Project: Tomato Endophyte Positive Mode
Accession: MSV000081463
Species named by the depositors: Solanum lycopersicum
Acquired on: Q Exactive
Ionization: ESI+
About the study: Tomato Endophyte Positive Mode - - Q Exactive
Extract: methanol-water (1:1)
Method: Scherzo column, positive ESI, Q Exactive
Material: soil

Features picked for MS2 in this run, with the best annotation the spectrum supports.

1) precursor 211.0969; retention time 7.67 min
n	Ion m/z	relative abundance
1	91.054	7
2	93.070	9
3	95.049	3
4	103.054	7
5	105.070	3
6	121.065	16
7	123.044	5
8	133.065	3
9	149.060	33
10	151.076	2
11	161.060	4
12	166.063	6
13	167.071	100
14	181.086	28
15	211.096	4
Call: Composition C11H15O4+; not identified further. Confidence 1.00.
Peaks: 91.054 C7H7+; 93.070 C7H9+; 103.054 C8H7+; 121.065 C8H9O+; 123.044 C7H7O2+; 149.060 C9H9O2+; 161.060 C10H9O2+; 167.071 C9H11O3+; 181.086 C10H13O3+; 211.096 C11H15O4+ precursor

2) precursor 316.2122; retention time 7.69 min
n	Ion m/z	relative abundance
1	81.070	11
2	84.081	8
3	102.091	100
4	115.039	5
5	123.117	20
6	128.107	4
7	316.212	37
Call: Likely formula C16H29NO5 ([M+H]+, ion C16H30NO5+). Likely class: Fatty Acyls. Confidence 0.91.
Chance of each structure for C16H29NO5 [M+H]+: COC(=O)CCC(=O)OCCN1C(C)(C)CC(O)CC1(C)C (11%); CC1(C)CC(OC(=O)CCCC(=O)O)CC(C)(C)N1CCO (in silico) (3%); COC(=O)CCC(=O)OC1CC(C)(C)N(CCO)C(C)(C)C1 (in silico) (3%); none of these (83%)
Peaks: 81.070 C6H9+; 84.081 C5H10N+; 102.091 C5H12NO+; 115.039 C5H7O3+; 123.117 C9H15+; 128.107 C7H14NO+; 316.212 C16H30NO5+ precursor

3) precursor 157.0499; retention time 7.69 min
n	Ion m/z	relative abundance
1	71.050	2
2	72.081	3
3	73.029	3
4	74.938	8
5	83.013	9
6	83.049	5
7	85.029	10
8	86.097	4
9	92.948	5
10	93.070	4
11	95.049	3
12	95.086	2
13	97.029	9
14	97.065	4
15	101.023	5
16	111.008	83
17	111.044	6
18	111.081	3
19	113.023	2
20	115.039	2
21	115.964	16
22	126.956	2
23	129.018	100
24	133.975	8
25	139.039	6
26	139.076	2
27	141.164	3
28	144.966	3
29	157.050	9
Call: Composition C7H9O4+; not identified further. Confidence 1.00.
Peaks: 83.013 C4H3O2+; 83.049 C5H7O+; 85.029 C4H5O2+; 97.029 C5H5O2+; 101.023 C4H5O3+; 111.008 C5H3O3+; 111.044 C6H7O2+; 129.018 C5H5O4+; 139.039 C7H7O3+; 157.050 C7H9O4+ precursor

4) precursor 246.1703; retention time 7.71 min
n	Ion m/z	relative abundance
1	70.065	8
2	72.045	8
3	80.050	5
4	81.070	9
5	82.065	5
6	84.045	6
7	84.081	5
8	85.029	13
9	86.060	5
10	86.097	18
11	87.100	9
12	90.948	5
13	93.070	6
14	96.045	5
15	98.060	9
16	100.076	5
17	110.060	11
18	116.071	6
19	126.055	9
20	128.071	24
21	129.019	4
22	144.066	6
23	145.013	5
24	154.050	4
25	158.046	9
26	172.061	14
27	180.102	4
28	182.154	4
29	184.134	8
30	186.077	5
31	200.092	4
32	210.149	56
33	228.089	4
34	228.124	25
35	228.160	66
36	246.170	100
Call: Composition C12H24NO4+; not identified further. Confidence 0.98.
Peaks: 70.065 C4H8N+; 72.045 C3H6NO+; 80.050 C5H6N+; 81.070 C6H9+; 82.065 C5H8N+; 84.045 C4H6NO+; 84.081 C5H10N+; 85.029 C4H5O2+; 86.060 C4H8NO+; 86.097 C5H12N+; 93.070 C7H9+; 96.045 C5H6NO+; 98.060 C5H8NO+; 100.076 C5H10NO+; 110.060 C6H8NO+; 116.071 C5H10NO2+; 126.055 C6H8NO2+; 128.071 C6H10NO2+; 129.019 C5H5O4+; 144.066 C6H10NO3+; 180.102 C10H14NO2+; 182.154 C11H20NO+; 184.134 C10H18NO2+; 210.149 C12H20NO2+; 228.160 C12H22NO3+; 246.170 C12H24NO4+ precursor

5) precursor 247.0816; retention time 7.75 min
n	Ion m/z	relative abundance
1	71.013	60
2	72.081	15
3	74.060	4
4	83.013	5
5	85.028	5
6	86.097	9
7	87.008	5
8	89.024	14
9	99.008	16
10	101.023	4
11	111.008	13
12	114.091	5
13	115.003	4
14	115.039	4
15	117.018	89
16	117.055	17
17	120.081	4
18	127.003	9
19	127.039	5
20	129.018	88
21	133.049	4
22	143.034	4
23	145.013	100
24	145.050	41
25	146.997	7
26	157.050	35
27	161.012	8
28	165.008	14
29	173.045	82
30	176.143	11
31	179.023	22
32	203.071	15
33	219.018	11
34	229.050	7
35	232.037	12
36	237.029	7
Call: Likely formula C10H14O7 ([M+H]+, ion C10H15O7+). Confidence 0.94.
Peaks: 71.013 C3H3O2+; 83.013 C4H3O2+; 85.028 C4H5O2+; 87.008 C3H3O3+; 89.024 C3H5O3+; 99.008 C4H3O3+; 101.023 C4H5O3+; 111.008 C5H3O3+; 115.003 C4H3O4+; 115.039 C5H7O3+; 117.018 C4H5O4+; 117.055 C5H9O3+; 127.003 C5H3O4+; 127.039 C6H7O3+; 129.018 C5H5O4+; 133.049 C5H9O4+; 143.034 C6H7O4+; 145.013 C5H5O5+; 145.050 C6H9O4+; 157.050 C7H9O4+; 173.045 C7H9O5+

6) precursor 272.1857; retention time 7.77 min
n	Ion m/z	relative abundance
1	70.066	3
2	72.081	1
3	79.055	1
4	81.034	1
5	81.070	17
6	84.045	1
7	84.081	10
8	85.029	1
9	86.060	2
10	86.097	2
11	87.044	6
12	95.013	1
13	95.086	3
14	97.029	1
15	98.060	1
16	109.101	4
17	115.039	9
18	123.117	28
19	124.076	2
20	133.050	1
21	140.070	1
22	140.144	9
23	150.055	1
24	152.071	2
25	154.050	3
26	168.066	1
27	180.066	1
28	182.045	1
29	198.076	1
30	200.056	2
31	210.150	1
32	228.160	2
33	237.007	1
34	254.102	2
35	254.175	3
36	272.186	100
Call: Composition C14H26NO4+; not identified further. Confidence 0.99.
Peaks: 70.066 C4H8N+; 72.081 C4H10N+; 79.055 C6H7+; 81.070 C6H9+; 84.045 C4H6NO+; 84.081 C5H10N+; 86.060 C4H8NO+; 86.097 C5H12N+; 87.044 C4H7O2+; 95.086 C7H11+; 109.101 C8H13+; 115.039 C5H7O3+; 123.117 C9H15+; 124.076 C7H10NO+; 133.050 C5H9O4+; 140.144 C9H18N+; 210.150 C12H20NO2+; 228.160 C12H22NO3+; 254.175 C14H24NO3+; 272.186 C14H26NO4+ precursor

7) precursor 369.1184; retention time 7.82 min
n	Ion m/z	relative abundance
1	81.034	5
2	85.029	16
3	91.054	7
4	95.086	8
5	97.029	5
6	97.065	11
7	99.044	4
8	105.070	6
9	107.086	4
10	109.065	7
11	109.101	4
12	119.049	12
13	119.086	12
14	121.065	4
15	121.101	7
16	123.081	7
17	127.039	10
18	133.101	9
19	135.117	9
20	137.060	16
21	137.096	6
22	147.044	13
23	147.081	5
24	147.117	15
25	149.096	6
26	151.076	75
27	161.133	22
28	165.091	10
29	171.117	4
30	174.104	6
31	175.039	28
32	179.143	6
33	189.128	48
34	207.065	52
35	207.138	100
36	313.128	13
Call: Composition C17H21O9+; not identified further. Confidence 0.99.
Peaks: 81.034 C5H5O+; 85.029 C4H5O2+; 91.054 C7H7+; 95.086 C7H11+; 97.029 C5H5O2+; 97.065 C6H9O+; 105.070 C8H9+; 107.086 C8H11+; 109.065 C7H9O+; 119.049 C8H7O+; 119.086 C9H11+; 121.065 C8H9O+; 123.081 C8H11O+; 127.039 C6H7O3+; 135.117 C10H15+; 137.060 C8H9O2+; 137.096 C9H13O+; 147.044 C9H7O2+; 147.081 C10H11O+; 147.117 C11H15+; 149.096 C10H13O+; 151.076 C9H11O2+; 161.133 C12H17+; 165.091 C10H13O2+; 171.117 C13H15+; 175.039 C10H7O3+; 189.128 C13H17O+; 207.065 C11H11O4+; 207.138 C13H19O2+; 313.128 C15H21O7+

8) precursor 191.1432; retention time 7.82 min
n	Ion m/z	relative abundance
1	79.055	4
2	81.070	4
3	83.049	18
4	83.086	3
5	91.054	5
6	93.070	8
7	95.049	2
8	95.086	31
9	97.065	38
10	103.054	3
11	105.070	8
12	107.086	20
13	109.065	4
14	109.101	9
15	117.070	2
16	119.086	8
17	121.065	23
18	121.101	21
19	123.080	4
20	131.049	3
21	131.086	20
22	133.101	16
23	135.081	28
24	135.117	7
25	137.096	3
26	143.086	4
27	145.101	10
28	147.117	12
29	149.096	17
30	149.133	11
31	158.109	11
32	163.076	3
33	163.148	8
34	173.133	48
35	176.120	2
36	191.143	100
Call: Likely formula C13H18O ([M+H]+, ion C13H19O+). Confidence 0.86.
Chance of each structure for C13H18O [M+H]+: 4a,5,6-trimethyl-3,4,5,6-tetrahydronaphthalen-2-one, CC1C=CC2=CC(=O)CCC2(C)C1C (8%); 4a,6,6-trimethyl-4,5-dihydro-3H-naphthalen-2-one, CC1(C)C=CC2=CC(=O)CCC2(C)C1 (8%); none of these (84%)
Peaks: 79.055 C6H7+; 81.070 C6H9+; 83.049 C5H7O+; 83.086 C6H11+; 91.054 C7H7+; 93.070 C7H9+; 95.049 C6H7O+; 95.086 C7H11+; 97.065 C6H9O+; 103.054 C8H7+; 105.070 C8H9+; 107.086 C8H11+; 109.065 C7H9O+; 109.101 C8H13+; 117.070 C9H9+; 119.086 C9H11+; 121.065 C8H9O+; 123.080 C8H11O+; 131.086 C10H11+; 135.081 C9H11O+; 135.117 C10H15+; 137.096 C9H13O+; 143.086 C11H11+; 145.101 C11H13+; 147.117 C11H15+; 149.096 C10H13O+; 149.133 C11H17+; 158.109 C12H14+•; 163.148 C12H19+; 173.133 C13H17+; 191.143 C13H19O+ precursor

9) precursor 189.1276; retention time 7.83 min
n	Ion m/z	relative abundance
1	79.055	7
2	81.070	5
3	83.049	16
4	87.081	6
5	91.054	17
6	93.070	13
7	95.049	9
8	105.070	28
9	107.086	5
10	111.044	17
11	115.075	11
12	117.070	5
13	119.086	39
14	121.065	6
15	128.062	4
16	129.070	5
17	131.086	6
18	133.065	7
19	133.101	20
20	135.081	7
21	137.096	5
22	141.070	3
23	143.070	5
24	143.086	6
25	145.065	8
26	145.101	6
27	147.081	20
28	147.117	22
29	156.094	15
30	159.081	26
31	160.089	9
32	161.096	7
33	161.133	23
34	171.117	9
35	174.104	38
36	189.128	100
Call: Composition C13H17O+; not identified further. Confidence 1.00.
Peaks: 79.055 C6H7+; 81.070 C6H9+; 83.049 C5H7O+; 87.081 C5H11O+; 91.054 C7H7+; 93.070 C7H9+; 95.049 C6H7O+; 105.070 C8H9+; 107.086 C8H11+; 117.070 C9H9+; 119.086 C9H11+; 121.065 C8H9O+; 129.070 C10H9+; 131.086 C10H11+; 133.065 C9H9O+; 135.081 C9H11O+; 137.096 C9H13O+; 141.070 C11H9+; 143.086 C11H11+; 145.065 C10H9O+; 145.101 C11H13+; 147.081 C10H11O+; 147.117 C11H15+; 156.094 C12H12+•; 159.081 C11H11O+; 160.089 C11H12O+•; 161.096 C11H13O+; 161.133 C12H17+; 171.117 C13H15+; 174.104 C12H14O+•; 189.128 C13H17O+ precursor

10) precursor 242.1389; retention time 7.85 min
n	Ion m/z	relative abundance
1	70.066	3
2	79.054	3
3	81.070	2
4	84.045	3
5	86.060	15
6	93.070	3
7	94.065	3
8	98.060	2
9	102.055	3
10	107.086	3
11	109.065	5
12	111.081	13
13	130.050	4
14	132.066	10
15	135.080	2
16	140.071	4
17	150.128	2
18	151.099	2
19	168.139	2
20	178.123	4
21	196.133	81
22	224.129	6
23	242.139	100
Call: Composition C12H20NO4+; not identified further. Likely class: Carboxylic acids and derivatives. Confidence 1.00.
Peaks: 84.045 C4H6NO+; 86.060 C4H8NO+; 109.065 C7H9O+; 111.081 C7H11O+; 130.050 C5H8NO3+; 132.066 C5H10NO3+; 140.071 C7H10NO2+; 178.123 C11H16NO+; 196.133 C11H18NO2+; 224.129 C12H18NO3+; 242.139 C12H20NO4+ precursor

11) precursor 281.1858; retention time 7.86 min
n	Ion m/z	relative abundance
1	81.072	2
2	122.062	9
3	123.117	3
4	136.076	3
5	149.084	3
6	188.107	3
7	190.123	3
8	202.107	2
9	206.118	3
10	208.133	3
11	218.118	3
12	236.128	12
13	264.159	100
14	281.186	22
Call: Composition C15H25N2O3+; not identified further. Confidence 0.96.
Peaks: 236.128 C13H18NO3+; 264.159 C15H22NO3+; 281.186 C15H25N2O3+ precursor

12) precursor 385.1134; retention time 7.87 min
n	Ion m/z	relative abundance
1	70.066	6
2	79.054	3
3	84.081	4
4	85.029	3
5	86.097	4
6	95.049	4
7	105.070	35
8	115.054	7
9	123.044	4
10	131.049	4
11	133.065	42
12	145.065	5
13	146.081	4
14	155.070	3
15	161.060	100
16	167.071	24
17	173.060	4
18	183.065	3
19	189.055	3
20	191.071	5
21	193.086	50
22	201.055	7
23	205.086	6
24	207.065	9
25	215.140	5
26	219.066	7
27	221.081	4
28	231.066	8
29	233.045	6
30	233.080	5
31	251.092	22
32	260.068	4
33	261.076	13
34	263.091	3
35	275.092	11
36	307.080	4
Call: Composition C17H21O10+; not identified further. Confidence 0.99.
Peaks: 105.070 C8H9+; 115.054 C9H7+; 123.044 C7H7O2+; 133.065 C9H9O+; 145.065 C10H9O+; 161.060 C10H9O2+; 167.071 C9H11O3+; 173.060 C11H9O2+; 191.071 C11H11O3+; 193.086 C11H13O3+; 201.055 C12H9O3+; 205.086 C12H13O3+; 207.065 C11H11O4+; 219.066 C12H11O4+; 231.066 C13H11O4+; 233.045 C12H9O5+; 233.080 C13H13O4+; 251.092 C13H15O5+; 261.076 C14H13O5+; 275.092 C15H15O5+; 307.080 C15H15O7+

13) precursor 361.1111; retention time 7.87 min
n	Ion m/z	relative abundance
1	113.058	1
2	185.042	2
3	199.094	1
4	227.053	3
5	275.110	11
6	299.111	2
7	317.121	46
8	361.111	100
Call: Likely formula C13H22O10 ([M+Na]+, ion C13H22NaO10+). Confidence 0.96.
Peaks: 185.042 C6H10NaO5+; 227.053 C8H12NaO6+; 275.110 C10H20NaO7+; 317.121 C12H22NaO8+; 361.111 C13H22NaO10+ precursor

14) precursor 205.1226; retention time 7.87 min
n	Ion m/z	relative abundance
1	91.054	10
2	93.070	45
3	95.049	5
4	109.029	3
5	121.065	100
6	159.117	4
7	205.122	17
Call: Composition C13H17O2+; not identified further. Confidence 1.00.
Peaks: 91.054 C7H7+; 93.070 C7H9+; 95.049 C6H7O+; 121.065 C8H9O+; 205.122 C13H17O2+ precursor

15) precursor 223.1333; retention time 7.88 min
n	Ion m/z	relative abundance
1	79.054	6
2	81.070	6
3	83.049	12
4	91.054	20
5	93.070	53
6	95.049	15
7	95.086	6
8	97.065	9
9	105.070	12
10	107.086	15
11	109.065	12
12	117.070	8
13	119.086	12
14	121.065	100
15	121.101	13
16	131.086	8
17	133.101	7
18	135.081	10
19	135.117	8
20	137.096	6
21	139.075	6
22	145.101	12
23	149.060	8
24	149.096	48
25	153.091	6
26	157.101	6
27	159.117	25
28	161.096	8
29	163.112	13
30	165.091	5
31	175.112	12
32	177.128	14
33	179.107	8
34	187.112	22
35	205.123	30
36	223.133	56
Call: Composition C13H19O3+; not identified further. Confidence 1.00.
Peaks: 79.054 C6H7+; 81.070 C6H9+; 83.049 C5H7O+; 91.054 C7H7+; 93.070 C7H9+; 95.049 C6H7O+; 95.086 C7H11+; 97.065 C6H9O+; 105.070 C8H9+; 107.086 C8H11+; 109.065 C7H9O+; 117.070 C9H9+; 119.086 C9H11+; 121.065 C8H9O+; 131.086 C10H11+; 135.081 C9H11O+; 135.117 C10H15+; 137.096 C9H13O+; 139.075 C8H11O2+; 145.101 C11H13+; 149.060 C9H9O2+; 149.096 C10H13O+; 153.091 C9H13O2+; 157.101 C12H13+; 159.117 C12H15+; 161.096 C11H13O+; 163.112 C11H15O+; 165.091 C10H13O2+; 175.112 C12H15O+; 177.128 C12H17O+; 179.107 C11H15O2+; 187.112 C13H15O+; 205.123 C13H17O2+; 223.133 C13H19O3+ precursor

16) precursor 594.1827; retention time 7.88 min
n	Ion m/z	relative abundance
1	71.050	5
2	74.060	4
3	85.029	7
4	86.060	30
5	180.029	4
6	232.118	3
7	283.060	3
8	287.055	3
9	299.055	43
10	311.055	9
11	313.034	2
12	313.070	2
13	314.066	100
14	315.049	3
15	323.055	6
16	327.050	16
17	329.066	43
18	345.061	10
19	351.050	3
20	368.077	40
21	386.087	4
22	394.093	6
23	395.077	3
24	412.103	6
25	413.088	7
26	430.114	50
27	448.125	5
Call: Composition C27H32NO14+; not identified further. Confidence 0.96.
Peaks: 71.050 C4H7O+; 85.029 C4H5O2+; 86.060 C4H8NO+; 180.029 C8H6NO4+; 299.055 C16H11O6+; 311.055 C17H11O6+; 314.066 C16H12NO6+; 323.055 C18H11O6+; 327.050 C17H11O7+; 329.066 C17H13O7+; 345.061 C17H13O8+; 368.077 C19H14NO7+; 412.103 C21H18NO8+; 413.088 C21H17O9+; 430.114 C21H20NO9+; 448.125 C21H22NO10+

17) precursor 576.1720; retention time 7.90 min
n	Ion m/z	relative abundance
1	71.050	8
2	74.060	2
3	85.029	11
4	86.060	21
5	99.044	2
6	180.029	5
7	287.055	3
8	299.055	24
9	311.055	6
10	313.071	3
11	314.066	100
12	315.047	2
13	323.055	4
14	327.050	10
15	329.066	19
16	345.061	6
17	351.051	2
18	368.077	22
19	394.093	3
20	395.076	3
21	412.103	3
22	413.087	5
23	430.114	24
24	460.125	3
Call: Composition C27H30NO13+; not identified further. This ion alone may not settle the call. Confidence 0.93.
Peaks: 71.050 C4H7O+; 85.029 C4H5O2+; 86.060 C4H8NO+; 180.029 C8H6NO4+; 299.055 C16H11O6+; 311.055 C17H11O6+; 314.066 C16H12NO6+; 327.050 C17H11O7+; 329.066 C17H13O7+; 345.061 C17H13O8+; 368.077 C19H14NO7+; 413.087 C21H17O9+; 430.114 C21H20NO9+

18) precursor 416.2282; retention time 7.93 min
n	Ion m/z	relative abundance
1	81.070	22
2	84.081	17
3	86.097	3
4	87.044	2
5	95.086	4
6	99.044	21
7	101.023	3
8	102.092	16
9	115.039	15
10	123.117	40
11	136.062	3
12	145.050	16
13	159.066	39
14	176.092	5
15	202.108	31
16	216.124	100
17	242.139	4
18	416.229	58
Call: Likely formula C20H33NO8 ([M+H]+, ion C20H34NO8+). Confidence 0.94.
Peaks: 81.070 C6H9+; 84.081 C5H10N+; 95.086 C7H11+; 99.044 C5H7O2+; 102.092 C5H12NO+; 115.039 C5H7O3+; 123.117 C9H15+; 145.050 C6H9O4+; 159.066 C7H11O4+; 176.092 C7H14NO4+; 202.108 C9H16NO4+; 216.124 C10H18NO4+; 416.229 C20H34NO8+ precursor
